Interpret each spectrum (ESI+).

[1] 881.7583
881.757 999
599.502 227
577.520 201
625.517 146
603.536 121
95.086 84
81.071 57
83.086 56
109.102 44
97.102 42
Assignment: Likely formula C55H102O6 ([M+Na]+, ion C55H102NaO6+). Class: Glycerolipids. RT = 29.4 min Collision energy 27.5.
Assigned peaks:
  881.757: C55H102NaO6+ (precursor)
  599.502: C37H68NaO4+
  109.102: C8H13+
  97.102: C7H13+
  95.086: C7H11+
  83.086: C6H11+
  81.071: C6H9+

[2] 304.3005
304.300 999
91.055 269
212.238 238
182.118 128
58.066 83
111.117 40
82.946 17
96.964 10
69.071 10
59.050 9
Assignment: Benzododecinium, CCCCCCCCCCCC[N+](C)(C)Cc1ccccc1 or a close isomer (C21H38N, [M]+). Class: Benzene and substituted derivatives. RT = 29.4 min Collision energy 27.5.
Assigned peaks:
  304.300: C21H38N+ (precursor)
  212.238: C14H30N+
  111.117: C8H15+
  91.055: C7H7+
  58.066: C3H8N+
Candidates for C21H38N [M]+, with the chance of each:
  0.99 Benzododecinium, CCCCCCCCCCCC[N+](C)(C)Cc1ccccc1
  0.01 other

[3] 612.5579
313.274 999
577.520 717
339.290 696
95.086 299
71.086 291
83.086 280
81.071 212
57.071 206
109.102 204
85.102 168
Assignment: Fragments are those of a diacylglycerol. Mass fits DG 16:0_18:1, C37H70O5, as [M+NH4]+. RT = 29.5 min Collision energy 27.5.
Assigned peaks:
  577.520: C37H69O4+
  339.290: C21H39O3+
  313.274: C19H37O3+
  109.102: C8H13+
  95.086: C7H11+
  85.102: C6H13+
  83.086: C6H11+
  81.071: C6H9+
  71.086: C5H11+
  57.071: C4H9+

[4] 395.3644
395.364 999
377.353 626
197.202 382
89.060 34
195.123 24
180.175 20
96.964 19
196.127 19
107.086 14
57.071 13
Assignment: Best ion formula, uncertain: C24H47N2O2+. RT = 29.5 min Collision energy 27.5.
Assigned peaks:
  395.364: C24H47N2O2+ (precursor)
  377.353: C24H45N2O+
  197.202: C12H25N2+

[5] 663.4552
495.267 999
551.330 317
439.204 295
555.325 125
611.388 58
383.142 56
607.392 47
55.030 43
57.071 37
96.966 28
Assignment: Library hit: Tris(2,4-di-tert-butylphenyl)phosphate; C42H63O4P; [M+H]+; CC(C)(C)c1ccc(OP(=O)(Oc2ccc(C(C)(C)C)cc2C(C)(C)C)Oc2ccc(C(C)(C)C)cc2C(C)(C)C)c(C(C)(C)C)c1. Compound class: Organic acids and derivatives / Organic phosphoric acids and derivatives. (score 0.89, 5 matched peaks). RT = 29.5 min Collision energy 27.5.
Assigned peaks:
  607.392: C38H56O4P+
  551.330: C34H48O4P+
  495.267: C30H40O4P+
  439.204: C26H32O4P+
  383.142: C22H24O4P+

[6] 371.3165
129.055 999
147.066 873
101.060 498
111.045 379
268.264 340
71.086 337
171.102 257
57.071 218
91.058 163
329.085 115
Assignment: Level 3: C22H42O4 | [M+H]+ | Di(2-ethylhexyl) adipate or isomer | CCCCC(CC)COC(=O)CCCCC(=O)OCC(CC)CCCC. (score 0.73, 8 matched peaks). RT = 29.5 min Collision energy 27.5.
Assigned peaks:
  147.066: C6H11O4+
  129.055: C6H9O3+
  111.045: C6H7O2+
  101.060: C5H9O2+
  71.086: C5H11+
  57.071: C4H9+

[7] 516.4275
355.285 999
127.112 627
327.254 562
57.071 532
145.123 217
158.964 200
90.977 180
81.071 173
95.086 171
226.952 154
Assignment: Likely formula C29H54O6 ([M+NH4]+, ion C29H58NO6+). Class: Glycerolipids. RT = 29.5 min Collision energy 27.5.
Assigned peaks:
  355.285: C21H39O4+
  327.254: C19H35O4+
  145.123: C8H17O2+
  127.112: C8H15O+
  95.086: C7H11+
  81.071: C6H9+
  57.071: C4H9+

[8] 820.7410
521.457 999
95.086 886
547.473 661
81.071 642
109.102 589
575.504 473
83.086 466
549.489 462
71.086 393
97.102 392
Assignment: [M+NH4]+ of TG 48:2, C51H94O6 (rule-based lipid annotation). Sum composition; the individual chains are not resolved. RT = 29.5 min Collision energy 27.5.
Assigned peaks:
  575.504: C37H67O4+
  549.489: C35H65O4+
  547.473: C35H63O4+
  521.457: C33H61O4+
  109.102: C8H13+
  97.102: C7H13+
  95.086: C7H11+
  83.086: C6H11+
  81.071: C6H9+
  71.086: C5H11+

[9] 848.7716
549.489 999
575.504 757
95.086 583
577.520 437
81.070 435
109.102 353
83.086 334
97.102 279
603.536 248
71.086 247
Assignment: [M+NH4]+ of TG 50:2, C53H98O6 (rule-based lipid annotation). RT = 29.5 min Collision energy 27.5.
Assigned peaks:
  603.536: C39H71O4+
  577.520: C37H69O4+
  575.504: C37H67O4+
  549.489: C35H65O4+
  109.102: C8H13+
  97.102: C7H13+
  95.086: C7H11+
  83.086: C6H11+
  81.070: C6H9+
  71.086: C5H11+

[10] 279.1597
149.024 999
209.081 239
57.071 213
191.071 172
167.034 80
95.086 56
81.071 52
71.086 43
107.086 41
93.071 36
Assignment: Likely formula C16H22O4 ([M+H]+, ion C16H23O4+). Class: Benzene and substituted derivatives. RT = 29.5 min Collision energy 27.5.
Assigned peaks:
  209.081: C11H13O4+
  191.071: C11H11O3+
  167.034: C8H7O4+
  149.024: C8H5O3+
  107.086: C8H11+
  95.086: C7H11+
  81.071: C6H9+
  71.086: C5H11+
  57.071: C4H9+
Candidates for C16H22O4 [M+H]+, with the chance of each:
  0.06 2-O-pentan-2-yl 1-O-propyl benzene-1,2-dicarboxylate, CCCOC(=O)c1ccccc1C(=O)OC(C)CCC
  0.04 Dibutyl phthalate, CCCCOC(=O)c1ccccc1C(=O)OCCCC
  0.03 Diisobutyl phthalate, CC(C)COC(=O)c1ccccc1C(=O)OCC(C)C
  0.87 other

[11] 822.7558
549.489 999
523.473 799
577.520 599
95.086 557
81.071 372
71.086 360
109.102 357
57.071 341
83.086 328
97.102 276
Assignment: Level 3: TG 48:1 | C51H96O6 | [M+NH4]+. RT = 29.5 min Collision energy 27.5.
Assigned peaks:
  577.520: C37H69O4+
  549.489: C35H65O4+
  523.473: C33H63O4+
  109.102: C8H13+
  97.102: C7H13+
  95.086: C7H11+
  83.086: C6H11+
  81.071: C6H9+
  71.086: C5H11+
  57.071: C4H9+

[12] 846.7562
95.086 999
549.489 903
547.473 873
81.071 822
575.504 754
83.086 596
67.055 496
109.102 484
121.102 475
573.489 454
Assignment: Level 3: TG 50:3 | C53H96O6 | [M+NH4]+. RT = 29.5 min Collision energy 27.5.
Assigned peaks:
  575.504: C37H67O4+
  573.489: C37H65O4+
  549.489: C35H65O4+
  547.473: C35H63O4+
  109.102: C8H13+
  95.086: C7H11+
  83.086: C6H11+
  81.071: C6H9+
  67.055: C5H7+

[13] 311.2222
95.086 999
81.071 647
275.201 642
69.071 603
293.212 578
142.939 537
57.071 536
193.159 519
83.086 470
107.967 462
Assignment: The ion is C18H31O4+. RT = 29.6 min Collision energy 27.5.
Assigned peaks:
  293.212: C18H29O3+
  193.159: C13H21O+
  95.086: C7H11+
  83.086: C6H11+
  81.071: C6H9+
  69.071: C5H9+
  57.071: C4H9+

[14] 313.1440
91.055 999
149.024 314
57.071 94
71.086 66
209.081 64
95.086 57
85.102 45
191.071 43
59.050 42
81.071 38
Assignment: Benzyl butyl phthalate, CCCCOC(=O)c1ccccc1C(=O)OCc1ccccc1 or a close isomer (C19H20O4, [M+H]+). RT = 29.6 min Collision energy 27.5.
Assigned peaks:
  209.081: C11H13O4+
  191.071: C11H11O3+
  149.024: C8H5O3+
  95.086: C7H11+
  91.055: C7H7+
  85.102: C6H13+
  71.086: C5H11+
  59.050: C3H7O+
  57.071: C4H9+
Candidates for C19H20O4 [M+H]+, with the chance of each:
  0.91 Benzyl butyl phthalate, CCCCOC(=O)c1ccccc1C(=O)OCc1ccccc1
  0.09 other

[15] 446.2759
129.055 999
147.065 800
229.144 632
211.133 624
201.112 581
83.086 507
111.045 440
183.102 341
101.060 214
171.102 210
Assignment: Likely formula C22H36O8 ([M+NH4]+, ion C22H40NO8+). RT = 29.6 min Collision energy 27.5.
Assigned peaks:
  229.144: C12H21O4+
  211.133: C12H19O3+
  201.112: C10H17O4+
  183.102: C10H15O3+
  171.102: C9H15O3+
  147.065: C6H11O4+
  129.055: C6H9O3+
  111.045: C6H7O2+
  101.060: C5H9O2+
  83.086: C6H11+
Candidates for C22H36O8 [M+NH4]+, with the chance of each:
  0.09 O=C1CCCCC(=O)OCCCCOC(=O)CCCCC(=O)OCCCCCCO1 (in silico)
  0.04 CC1(C)COC(=O)CCCCC(=O)OCC(C)(C)COC(=O)CCCCC(=O)OC1
  0.03 O=C1CCCCCCC(=O)OCCCCOC(=O)CCCCC(=O)OCCCCO1 (in silico)
  0.84 other

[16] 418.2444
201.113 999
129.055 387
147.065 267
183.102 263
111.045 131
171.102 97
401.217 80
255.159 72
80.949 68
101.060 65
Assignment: The ion is C20H36NO8+. RT = 29.6 min Collision energy 27.5.
Assigned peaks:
  401.217: C20H33O8+
  255.159: C14H23O4+
  201.113: C10H17O4+
  183.102: C10H15O3+
  171.102: C9H15O3+
  147.065: C6H11O4+
  129.055: C6H9O3+
  111.045: C6H7O2+
  101.060: C5H9O2+

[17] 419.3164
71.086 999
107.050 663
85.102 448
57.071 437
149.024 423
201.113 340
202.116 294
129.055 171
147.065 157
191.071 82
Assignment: Likely formula C26H42O4 ([M+H]+, ion C26H43O4+). RT = 29.6 min Collision energy 27.5.
Assigned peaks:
  201.113: C10H17O4+
  191.071: C11H11O3+
  149.024: C8H5O3+
  147.065: C6H11O4+
  129.055: C6H9O3+
  107.050: C7H7O+
  85.102: C6H13+
  71.086: C5H11+
  57.071: C4H9+
Candidates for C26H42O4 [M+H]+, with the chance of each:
  0.21 Diisononyl phthalate, CC(C)CCCCCCOC(=O)c1ccccc1C(=O)OCCCCCCC(C)C
  0.07 Bis(3,5,5-trimethylhexyl) phthalate, CC(CCOC(=O)c1ccccc1C(=O)OCCC(C)CC(C)(C)C)CC(C)(C)C
  0.05 Dinonyl phthalate, CCCCCCCCCOC(=O)c1ccccc1C(=O)OCCCCCCCCC
  0.03 bis(4,6-dimethylheptyl) benzene-1,2-dicarboxylate, CC(C)CC(C)CCCOC(=O)c1ccccc1C(=O)OCCCC(C)CC(C)C
  0.64 other

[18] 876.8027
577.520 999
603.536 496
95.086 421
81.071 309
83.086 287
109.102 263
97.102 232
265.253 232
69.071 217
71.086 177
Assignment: [M+NH4]+ of TG 52:2, C55H102O6 (rule-based lipid annotation). RT = 29.6 min Collision energy 27.5.
Assigned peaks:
  603.536: C39H71O4+
  577.520: C37H69O4+
  265.253: C18H33O+
  109.102: C8H13+
  97.102: C7H13+
  95.086: C7H11+
  83.086: C6H11+
  81.071: C6H9+
  71.086: C5H11+
  69.071: C5H9+

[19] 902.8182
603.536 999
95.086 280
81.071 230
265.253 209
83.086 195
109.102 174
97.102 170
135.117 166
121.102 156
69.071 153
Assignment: Level 3: TG 54:3 | C57H104O6 | [M+NH4]+. Sum composition; the individual chains are not resolved. RT = 29.6 min Collision energy 27.5.
Assigned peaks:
  603.536: C39H71O4+
  265.253: C18H33O+
  109.102: C8H13+
  97.102: C7H13+
  95.086: C7H11+
  83.086: C6H11+
  81.071: C6H9+
  69.071: C5H9+

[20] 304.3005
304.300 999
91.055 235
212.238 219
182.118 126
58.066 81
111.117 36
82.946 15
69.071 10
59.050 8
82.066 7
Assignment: Benzododecinium, CCCCCCCCCCCC[N+](C)(C)Cc1ccccc1 or a close isomer (C21H38N, [M]+). Class: Benzene and substituted derivatives. RT = 29.6 min Collision energy 27.5.
Assigned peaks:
  304.300: C21H38N+ (precursor)
  212.238: C14H30N+
  111.117: C8H15+
  91.055: C7H7+
  69.071: C5H9+
  58.066: C3H8N+
Candidates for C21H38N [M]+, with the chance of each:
  0.99 Benzododecinium, CCCCCCCCCCCC[N+](C)(C)Cc1ccccc1
  0.01 other

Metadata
Species: Homo sapiens
Acquired on: Thermo Q Exactive Orbitrap
Material: adipose tissue
Clinical group: healthy
Extract: hexane phase (neutral lipids)
This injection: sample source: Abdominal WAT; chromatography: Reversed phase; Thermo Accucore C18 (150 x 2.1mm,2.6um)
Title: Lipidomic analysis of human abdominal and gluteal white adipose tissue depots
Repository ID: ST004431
